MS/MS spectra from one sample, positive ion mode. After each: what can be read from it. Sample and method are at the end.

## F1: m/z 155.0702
55.935 10
67.054 9 C5H7+
72.937 17
81.070 48 C6H9+
83.049 18 C5H7O+
99.044 11 C5H7O2+
109.065 28 C7H9O+
111.044 100 C6H7O2+
113.964 23
127.076 12 C7H11O2+
129.055 8 C6H9O3+
131.974 8
137.060 17 C8H9O2+
155.070 48 C8H11O3+ precursor
Interpretation: Ion formula C8H11O3+; adduct and structure open. Confidence 1.00.

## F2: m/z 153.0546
65.039 37 C5H5+
67.054 30 C5H7+
68.943 89
93.034 65 C6H5O+
93.070 39
97.065 55 C6H9O+
102.948 29
107.086 60
109.959 49
111.044 100 C6H7O2+
121.029 42 C7H5O2+
125.060 87 C7H9O2+
135.081 44
153.055 62 C8H9O3+ precursor
Interpretation: Ion formula C8H9O3+; adduct and structure open. Confidence 1.00.
Possible structures for C8H8O3 [M+H]+ (probability): 0.28 3-Hydroxyphenylacetic acid, O=C(O)Cc1cccc(O)c1; 0.14 Tetrahydrophthalic anhydride, O=C1OC(=O)C2CC=CCC12; 0.58 other

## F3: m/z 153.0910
55.018 10 C3H3O+
67.054 10 C5H7+
71.049 9 C4H7O+
79.054 25 C6H7+
83.086 16 C6H11+
93.070 100 C7H9+
95.049 39 C6H7O+
95.086 9 C7H11+
107.086 76 C8H11+
109.101 12 C8H13+
111.080 28 C7H11O+
135.080 86 C9H11O+
135.117 10
153.091 47 C9H13O2+ precursor
Interpretation: Ion formula C9H13O2+; adduct and structure open. Confidence 1.00.

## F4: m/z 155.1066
55.935 18
67.054 11 C5H7+
71.049 19 C4H7O+
72.937 9
81.070 8 C6H9+
93.070 100 C7H9+
95.085 29 C7H11+
97.065 22 C6H9O+
109.101 38 C8H13+
113.963 10
114.971 8
128.950 12
137.096 18 C9H13O+
155.106 27 C9H15O2+ precursor
Interpretation: Ion formula C9H15O2+; adduct and structure open. Confidence 0.99.

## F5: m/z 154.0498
55.935 2
92.049 2 C6H6N+
109.959 4
136.039 10 C7H6NO2+
154.050 100 C7H8NO3+ precursor
Interpretation: Ion C7H8NO3+, likely [M+H]+ of C7H7NO3; structure open. Confidence 0.98.
Possible structures for C7H7NO3 [M+H]+ (probability): 0.13 5-Aminosalicylic acid, Nc1ccc(O)c(C(=O)O)c1; 0.06 4-Hydroxy-6-methylnicotinic acid, Cc1cc(=O)c(C(=O)O)c[nH]1; 0.05 4-aminosalicylic acid, Nc1ccc(C(=O)O)c(O)c1; 0.76 other
